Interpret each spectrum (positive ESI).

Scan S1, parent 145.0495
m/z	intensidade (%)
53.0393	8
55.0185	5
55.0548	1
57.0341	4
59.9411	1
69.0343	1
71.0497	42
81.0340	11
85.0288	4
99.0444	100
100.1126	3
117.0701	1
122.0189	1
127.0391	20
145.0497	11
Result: The ion is C6H9O4+. Possibly formed in the source. Retention time: 0.9 min.
Annotated peaks: 53.0393 C4H5+ loss of C2H4O4; 55.0185 C3H3O+ loss of C3H6O3; 71.0497 C4H7O+ loss of C2H2O3; 81.0340 C5H5O+ loss of CH2O2 + H2O; 99.0444 C5H7O2+ loss of CH2O2; 127.0391 C6H7O3+ loss of H2O; 145.0497 C6H9O4+ precursor

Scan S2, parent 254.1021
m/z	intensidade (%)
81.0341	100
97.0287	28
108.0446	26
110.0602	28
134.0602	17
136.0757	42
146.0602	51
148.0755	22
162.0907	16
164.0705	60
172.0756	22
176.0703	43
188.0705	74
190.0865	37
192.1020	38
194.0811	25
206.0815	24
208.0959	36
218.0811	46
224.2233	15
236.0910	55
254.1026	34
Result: The ion is C12H16NO5+. Retention time: 0.9 min.
Annotated peaks: 81.0341 C5H5O+ loss of C7H11NO4; 97.0287 C5H5O2+ loss of C7H11NO3; 108.0446 C6H6NO+ loss of C6H10O4; 110.0602 C6H8NO+ loss of C6H8O4; 134.0602 C8H8NO+ loss of C4H8O4; 136.0757 C8H10NO+ loss of C4H6O4; 146.0602 C9H8NO+ loss of C3H8O4; 148.0755 C9H10NO+ loss of C3H6O4; 164.0705 C9H10NO2+ loss of C3H6O3; 172.0756 C11H10NO+ loss of CH6O4; 176.0703 C10H10NO2+ loss of C2H6O3; 188.0705 C11H10NO2+ loss of CH6O3; 190.0865 C11H12NO2+ loss of CH2O2 + H2O; 192.1020 C11H14NO2+ loss of CH2O3; 194.0811 C10H12NO3+ loss of C2H4O2; 206.0815 C11H12NO3+ loss of CH4O2; 218.0811 C12H12NO3+ loss of 2 H2O; 254.1026 C12H16NO5+ precursor
Ranked candidates for C12H15NO5 [M+H]+: O=Cc1ccc2n1CC1(CC(O)C(CO)O1)OC2: 0.27; O=Cc1ccc2n1CC1(CC(O)C(O)CO1)OC2: 0.15; O=Cc1ccc2n1CC1(CC2)OC(O)C(CO)O1: 0.05; other: 0.53

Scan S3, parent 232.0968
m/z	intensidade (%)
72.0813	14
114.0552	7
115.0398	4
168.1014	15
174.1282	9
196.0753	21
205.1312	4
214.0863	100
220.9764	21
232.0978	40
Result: The ion is C13H14NO3+. Retention time: 1.0 min.
Annotated peaks: 114.0552 C5H8NO2+ loss of C8H6O; 196.0753 C13H10NO+ loss of 2 H2O; 214.0863 C13H12NO2+ loss of H2O; 232.0978 C13H14NO3+ precursor

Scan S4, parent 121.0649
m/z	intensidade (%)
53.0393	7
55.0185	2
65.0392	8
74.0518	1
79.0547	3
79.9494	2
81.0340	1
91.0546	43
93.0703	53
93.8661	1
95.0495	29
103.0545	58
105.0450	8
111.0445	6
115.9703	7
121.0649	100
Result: The ion is C8H9O+. Class: Benzene and substituted derivatives. Retention time: 1.0 min.
Annotated peaks: 53.0393 C4H5+ loss of C4H4O; 65.0392 C5H5+ loss of C3H4O; 79.0547 C6H7+ loss of C2H2O; 91.0546 C7H7+ loss of CH2O; 93.0703 C7H9+ loss of CO; 95.0495 C6H7O+ loss of C2H2; 103.0545 C8H7+ loss of H2O; 121.0649 C8H9O+ precursor

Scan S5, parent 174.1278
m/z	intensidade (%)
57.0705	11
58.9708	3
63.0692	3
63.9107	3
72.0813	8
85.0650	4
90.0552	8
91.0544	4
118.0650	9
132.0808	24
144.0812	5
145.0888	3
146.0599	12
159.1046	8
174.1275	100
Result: Likely formula C12H15N ([M+H]+, ion C12H16N+). Retention time: 1.0 min.
Annotated peaks: 57.0705 C4H9+ loss of C8H7N; 72.0813 C4H10N+ loss of C8H6; 91.0544 C7H7+ loss of C5H9N; 118.0650 C8H8N+ loss of C4H8; 132.0808 C9H10N+ loss of C3H6; 144.0812 C10H10N+ loss of C2H6; 145.0888 C10H11N+•; 159.1046 C11H13N+•; 174.1275 C12H16N+ precursor
Ranked candidates for C12H15N [M+H]+: 2,2,4-Trimethyl-1,2-dihydroquinoline, CC1=CC(C)(C)Nc2ccccc21: 0.29; other: 0.71

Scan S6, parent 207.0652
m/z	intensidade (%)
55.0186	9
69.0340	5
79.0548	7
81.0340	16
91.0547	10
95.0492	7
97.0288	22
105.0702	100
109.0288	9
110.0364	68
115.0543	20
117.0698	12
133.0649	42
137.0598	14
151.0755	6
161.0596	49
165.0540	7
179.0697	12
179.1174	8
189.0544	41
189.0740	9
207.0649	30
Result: The ion is C11H11O4+. Retention time: 1.0 min.
Annotated peaks: 55.0186 C3H3O+ loss of C8H8O3; 69.0340 C4H5O+ loss of C7H6O3; 79.0548 C6H7+ loss of C5H4O4; 81.0340 C5H5O+ loss of C6H6O3; 91.0547 C7H7+ loss of C4H4O4; 95.0492 C6H7O+ loss of C5H4O3; 97.0288 C5H5O2+ loss of C6H6O2; 105.0702 C8H9+ loss of C3H2O4; 109.0288 C6H5O2+ loss of C5H6O2; 110.0364 C6H6O2+•; 115.0543 C9H7+ loss of C2H4O4; 117.0698 C9H9+ loss of C2H2O4; 133.0649 C9H9O+ loss of C2H2O3; 137.0598 C8H9O2+ loss of C3H2O2; 151.0755 C9H11O2+ loss of C2O2; 161.0596 C10H9O2+ loss of CH2O2; 189.0544 C11H9O3+ loss of H2O; 207.0649 C11H11O4+ precursor

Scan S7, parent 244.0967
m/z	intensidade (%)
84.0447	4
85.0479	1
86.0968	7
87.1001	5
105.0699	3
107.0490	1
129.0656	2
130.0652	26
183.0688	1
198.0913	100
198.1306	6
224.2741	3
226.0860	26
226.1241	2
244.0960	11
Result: Likely formula C14H13NO3 ([M+H]+, ion C14H14NO3+). Retention time: 1.1 min.
Annotated peaks: 130.0652 C9H8N+ loss of C5H6O3; 198.0913 C13H12NO+ loss of CH2O2; 226.0860 C14H12NO2+ loss of H2O; 244.0960 C14H14NO3+ precursor
Ranked candidates for C14H13NO3 [M+H]+: O=C(Cc1c[nH]c2ccccc12)OCC#CCO (in silico): 0.14; 6-(1H-indol-3-yl)-4,5-dioxohexanal, O=CCCC(=O)C(=O)Cc1c[nH]c2ccccc12: 0.06; other: 0.80

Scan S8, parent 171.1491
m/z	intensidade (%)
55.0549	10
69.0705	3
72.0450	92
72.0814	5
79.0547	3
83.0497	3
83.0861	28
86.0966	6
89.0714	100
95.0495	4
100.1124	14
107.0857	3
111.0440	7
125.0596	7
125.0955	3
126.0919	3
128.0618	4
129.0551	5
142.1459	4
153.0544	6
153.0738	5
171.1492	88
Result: Likely formula C9H18N2O ([M+H]+, ion C9H19N2O+). Retention time: 1.1 min.
Annotated peaks: 55.0549 C4H7+ loss of C5H12N2O; 72.0450 C3H6NO+ loss of C6H13N; 72.0814 C4H10N+ loss of C5H9NO; 83.0861 C6H11+ loss of C3H8N2O; 86.0966 C5H12N+ loss of C4H7NO; 89.0714 C3H9N2O+ loss of C6H10; 100.1124 C6H14N+ loss of C3H5NO; 171.1492 C9H19N2O+ precursor
Ranked candidates for C9H18N2O [M+H]+: 3-Cyclohexyl-1,1-dimethylurea, CN(C)C(=O)NC1CCCCC1: 0.41; other: 0.59

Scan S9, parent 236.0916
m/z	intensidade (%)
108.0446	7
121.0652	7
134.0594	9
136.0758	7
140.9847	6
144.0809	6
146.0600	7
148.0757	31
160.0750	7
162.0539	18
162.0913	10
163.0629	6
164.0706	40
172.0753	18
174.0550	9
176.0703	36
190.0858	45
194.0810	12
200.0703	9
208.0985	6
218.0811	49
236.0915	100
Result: The ion is C12H14NO4+. Retention time: 1.1 min.
Annotated peaks: 108.0446 C6H6NO+ loss of C6H8O3; 121.0652 C8H9O+ loss of C4H5NO3; 134.0594 C8H8NO+ loss of C4H6O3; 136.0758 C8H10NO+ loss of C4H4O3; 144.0809 C10H10N+ loss of C2H4O4; 146.0600 C9H8NO+ loss of C3H6O3; 148.0757 C9H10NO+ loss of C3H4O3; 162.0913 C10H12NO+ loss of C2H2O3; 163.0629 C9H9NO2+•; 164.0706 C9H10NO2+ loss of C3H4O2; 172.0753 C11H10NO+ loss of CH2O2 + H2O; 174.0550 C10H8NO2+ loss of C2H6O2; 176.0703 C10H10NO2+ loss of C2H4O2; 190.0858 C11H12NO2+ loss of CH2O2; 194.0810 C10H12NO3+ loss of C2H2O; 200.0703 C12H10NO2+ loss of 2 H2O; 218.0811 C12H12NO3+ loss of H2O; 236.0915 C12H14NO4+ precursor

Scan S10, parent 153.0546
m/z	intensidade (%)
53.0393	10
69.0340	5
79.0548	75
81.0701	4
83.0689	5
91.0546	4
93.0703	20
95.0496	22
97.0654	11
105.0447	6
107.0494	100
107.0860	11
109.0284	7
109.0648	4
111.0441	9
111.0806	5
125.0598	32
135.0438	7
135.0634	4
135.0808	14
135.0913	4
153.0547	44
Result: The ion is C8H9O3+. Class: Phenols. Retention time: 1.2 min.
Annotated peaks: 53.0393 C4H5+ loss of C4H4O3; 69.0340 C4H5O+ loss of C4H4O2; 79.0548 C6H7+ loss of C2H2O3; 81.0701 C6H9+ loss of C2O3; 95.0496 C6H7O+ loss of C2H2O2; 97.0654 C6H9O+ loss of C2O2; 107.0494 C7H7O+ loss of CH2O2; 109.0284 C6H5O2+ loss of C2H4O; 111.0441 C6H7O2+ loss of C2H2O; 125.0598 C7H9O2+ loss of CO; 135.0438 C8H7O2+ loss of H2O; 153.0547 C8H9O3+ precursor

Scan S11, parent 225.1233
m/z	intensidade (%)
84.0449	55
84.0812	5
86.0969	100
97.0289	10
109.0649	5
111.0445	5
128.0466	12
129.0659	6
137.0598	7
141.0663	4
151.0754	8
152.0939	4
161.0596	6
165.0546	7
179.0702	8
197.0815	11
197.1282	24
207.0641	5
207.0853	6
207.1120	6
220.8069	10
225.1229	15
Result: The ion is C11H17N2O3+. Retention time: 1.2 min.
Annotated peaks: 84.0449 C4H6NO+ loss of C7H11NO2; 84.0812 C5H10N+ loss of C6H7NO3; 86.0969 C5H12N+ loss of C6H5NO3; 97.0289 C5H5O2+ loss of C6H12N2O; 109.0649 C7H9O+ loss of C4H8N2O2; 111.0445 C6H7O2+ loss of C5H10N2O; 129.0659 C5H9N2O2+ loss of C6H8O; 137.0598 C8H9O2+ loss of C3H8N2O; 141.0663 C6H9N2O2+ loss of C5H8O; 151.0754 C9H11O2+ loss of C2H6N2O; 161.0596 C10H9O2+ loss of CH8N2O; 165.0546 C9H9O3+ loss of C2H8N2; 179.0702 C10H11O3+ loss of CH6N2; 197.1282 C10H17N2O2+ loss of CO; 225.1229 C11H17N2O3+ precursor
Ranked candidates: Pyroglutamylleucine, CC(C)CC(NC(=O)C1CCC(=O)N1)C(=O)O as [M+H-H2O]+: 0.14; CC(C)CC1NC(=O)C(CCC(=O)O)NC1=O as [M+H-H2O]+: 0.13; CC(C)CC1NC(=O)C2CC(=O)CN2C1=O as [M+H]+ (in silico): 0.03; other: 0.70

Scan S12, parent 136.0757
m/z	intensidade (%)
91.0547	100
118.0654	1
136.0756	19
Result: The ion is C8H10NO+. Class: Benzene and substituted derivatives. Possibly formed in the source. Retention time: 1.2 min.
Annotated peaks: 91.0547 C7H7+ loss of CH3NO; 136.0756 C8H10NO+ precursor

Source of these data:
Organisms in the study include: Botrytis cinerea, Bacillus subtilis
Mass spectrometer: Q Exactive HF
Preparation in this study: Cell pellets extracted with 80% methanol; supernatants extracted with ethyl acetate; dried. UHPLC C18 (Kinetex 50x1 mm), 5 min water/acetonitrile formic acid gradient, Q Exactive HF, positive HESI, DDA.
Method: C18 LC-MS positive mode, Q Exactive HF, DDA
Project: Botrytis-Bacillus - Interaction
